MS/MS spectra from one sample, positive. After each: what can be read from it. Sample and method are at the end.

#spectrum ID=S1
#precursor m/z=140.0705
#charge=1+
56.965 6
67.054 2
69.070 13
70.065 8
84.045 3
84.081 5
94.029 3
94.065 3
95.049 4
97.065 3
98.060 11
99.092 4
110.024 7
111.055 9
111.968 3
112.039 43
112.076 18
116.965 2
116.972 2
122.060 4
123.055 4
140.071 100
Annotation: The ion is C7H10NO2+. (p = 0.98). Elutes at 33 s.
Assigned peaks: 67.054 C5H7+ (C2H3NO2 lost); 69.070 C5H9+ (C2HNO2 lost); 70.065 C4H8N+ (C3H2O2 lost); 84.045 C4H6NO+ (C3H4O lost); 84.081 C5H10N+ (C2O2 lost); 94.029 C5H4NO+ (C2H6O lost); 94.065 C6H8N+ (CH2O2 lost); 95.049 C6H7O+ (CH3NO lost); 97.065 C6H9O+ (HNCO lost); 98.060 C5H8NO+ (C2H2O lost); 110.024 C5H4NO2+ (C2H6 lost); 112.039 C5H6NO2+ (C2H4 lost); 112.076 C6H10NO+ (CO lost); 122.060 C7H8NO+ (H2O lost); 140.071 C7H10NO2+ precursor

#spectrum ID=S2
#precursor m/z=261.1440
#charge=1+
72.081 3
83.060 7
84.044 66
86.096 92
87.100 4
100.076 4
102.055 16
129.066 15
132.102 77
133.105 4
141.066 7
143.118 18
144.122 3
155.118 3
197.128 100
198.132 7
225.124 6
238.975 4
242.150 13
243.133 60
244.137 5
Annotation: Likely formula C11H20N2O5 ([M+H]+, ion C11H21N2O5+). Likely class: Carboxylic acids and derivatives. (p = 0.98). Elutes at 35 s.
Assigned peaks: 83.060 C4H7N2+ (C7H14O5 lost); 84.044 C4H6NO+ (C7H15NO4 lost); 86.096 C5H12N+ (C6H9NO5 lost); 102.055 C4H8NO2+ (C7H13NO3 lost); 129.066 C5H9N2O2+ (C6H12O3 lost); 132.102 C6H14NO2+ (C5H7NO3 lost); 141.066 C6H9N2O2+ (C5H12O3 lost); 143.118 C7H15N2O+ (C4H6O4 lost); 197.128 C10H17N2O2+ (CH2O2 + H2O lost); 225.124 C11H17N2O3+ (2 H2O lost); 243.133 C11H19N2O4+ (H2O lost)
Candidates for C11H20N2O5 [M+H]+, with the chance of each: glutamylisoleucine, CCC(C)C(NC(=O)C(N)CCC(=O)O)C(=O)O: 43%; Glu-Leu, CC(C)CC(NC(=O)C(N)CCC(=O)O)C(=O)O: 3%; gamma-Glu-Ile, CCC(C)C(NC(=O)CCC(N)C(=O)O)C(=O)O: 3%; none of these: 51%

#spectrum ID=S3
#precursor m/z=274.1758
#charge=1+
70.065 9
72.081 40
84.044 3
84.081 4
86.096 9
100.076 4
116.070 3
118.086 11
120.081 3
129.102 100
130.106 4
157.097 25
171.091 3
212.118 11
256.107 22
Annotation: Likely formula C12H23N3O4 ([M+H]+, ion C12H24N3O4+). (p = 0.96). Elutes at 41 s.
Assigned peaks: 70.065 C4H8N+; 72.081 C4H10N+; 86.096 C5H12N+ (C7H12N2O4 lost); 100.076 C5H10NO+ (C7H14N2O3 lost); 118.086 C5H12NO2+ (C7H12N2O2 lost); 129.102 C6H13N2O+ (C6H11NO3 lost); 157.097 C7H13N2O2+ (C5H11NO2 lost)
Candidates for C12H23N3O4 [M+H]+, with the chance of each: Gly-Val-Val, CC(C)C(NC(=O)C(NC(=O)CN)C(C)C)C(=O)O: 45%; Val-Gly-Val, CC(C)C(N)C(=O)NCC(=O)NC(C(=O)O)C(C)C: 5%; none of these: 50%

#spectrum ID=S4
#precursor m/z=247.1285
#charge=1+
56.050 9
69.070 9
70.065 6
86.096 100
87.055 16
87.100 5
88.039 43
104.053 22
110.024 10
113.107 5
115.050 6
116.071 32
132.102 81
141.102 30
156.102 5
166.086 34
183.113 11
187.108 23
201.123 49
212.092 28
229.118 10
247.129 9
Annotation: C10H18N2O5, seen as [M+H]+. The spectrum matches aspartylleucine, CC(C)CC(NC(=O)C(N)CC(=O)O)C(=O)O (MSI level 2). Regioisomers cannot be ruled out by MS2. Elutes at 37 s.
Assigned peaks: 56.050 C3H6N+ (C7H13NO5 lost); 69.070 C5H9+ (C5H10N2O5 lost); 70.065 C4H8N+ (C6H11NO5 lost); 86.096 C5H12N+ (C5H7NO5 lost); 87.055 C3H7N2O+ (C7H12O4 lost); 88.039 C3H6NO2+ (C7H13NO3 lost); 110.024 C5H4NO2+ (C5H15NO3 lost); 113.107 C6H13N2+ (C4H6O5 lost); 115.050 C4H7N2O2+ (C6H12O3 lost); 116.071 C5H10NO2+ (C5H9NO3 lost); 132.102 C6H14NO2+ (C4H5NO3 lost); 141.102 C7H13N2O+ (C3H6O4 lost); 156.102 C8H14NO2+ (C2H5NO3 lost); 166.086 C9H12NO2+ (CH7NO3 lost); 183.113 C9H15N2O2+ (CH2O2 + H2O lost); 187.108 C8H15N2O3+ (C2H4O2 lost); 201.123 C9H17N2O3+ (CH2O2 lost); 212.092 C10H14NO4+ (H2O + NH3 lost); 229.118 C10H17N2O4+ (H2O lost); 247.129 C10H19N2O5+ precursor

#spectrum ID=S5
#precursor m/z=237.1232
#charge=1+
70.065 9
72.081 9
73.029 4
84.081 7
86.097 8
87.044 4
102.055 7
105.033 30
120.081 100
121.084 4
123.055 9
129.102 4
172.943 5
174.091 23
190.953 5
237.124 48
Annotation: The ion is C12H17N2O3+. (p = 1.00). Elutes at 39 s.
Assigned peaks: 70.065 C4H8N+ (C8H9NO3 lost); 72.081 C4H10N+ (C8H7NO3 lost); 84.081 C5H10N+ (C7H7NO3 lost); 86.097 C5H12N+ (C7H5NO3 lost); 87.044 C4H7O2+ (C8H10N2O lost); 102.055 C4H8NO2+ (C8H9NO lost); 105.033 C7H5O+ (C5H12N2O2 lost); 120.081 C8H10N+ (C4H7NO3 lost); 123.055 C6H7N2O+ (C6H10O2 lost); 129.102 C6H13N2O+ (C6H4O2 lost); 174.091 C11H12NO+ (CH5NO2 lost); 237.124 C12H17N2O3+ precursor

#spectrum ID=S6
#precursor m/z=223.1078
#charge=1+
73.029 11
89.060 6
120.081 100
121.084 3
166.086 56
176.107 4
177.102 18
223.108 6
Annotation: Neutral formula C11H14N2O3 ([M+H]+); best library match Glycyl-L-phenylalanine, SMILES NCC(=O)NC(Cc1ccccc1)C(=O)O. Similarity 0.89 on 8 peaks. Elutes at 41 s.
Assigned peaks: 120.081 C8H10N+ phenylalanine immonium; 166.086 C9H12NO2+ (piece *NC(Cc1ccccc1)C(=O)O); 177.102 C10H13N2O+ (CH2O2 lost); 223.108 C11H15N2O3+ precursor

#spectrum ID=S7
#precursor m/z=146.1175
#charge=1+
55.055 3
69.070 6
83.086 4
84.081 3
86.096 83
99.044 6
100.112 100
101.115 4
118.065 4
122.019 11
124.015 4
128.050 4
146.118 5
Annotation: The ion is C7H16NO2+. (p = 1.00). Elutes at 39 s.
Assigned peaks: 69.070 C5H9+ (C2H7NO2 lost); 86.096 C5H12N+ (C2H4O2 lost); 100.112 C6H14N+ (CH2O2 lost); 146.118 C7H16NO2+ precursor

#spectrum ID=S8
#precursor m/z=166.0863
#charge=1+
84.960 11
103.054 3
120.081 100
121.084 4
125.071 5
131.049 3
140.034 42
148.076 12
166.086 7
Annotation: The ion is C9H12NO2+. May be an in-source fragment. (p = 1.00). Elutes at 36 s.
Assigned peaks: 120.081 C8H10N+ (CH2O2 lost); 148.076 C9H10NO+ (H2O lost); 166.086 C9H12NO2+ precursor

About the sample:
Source given for the study: environmental samples
Mass spectrometer: Q Exactive
Preparation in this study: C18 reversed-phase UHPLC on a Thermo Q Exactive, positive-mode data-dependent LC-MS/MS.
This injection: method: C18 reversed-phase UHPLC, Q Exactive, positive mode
Study: EMP 500 Metabolomics
Accession: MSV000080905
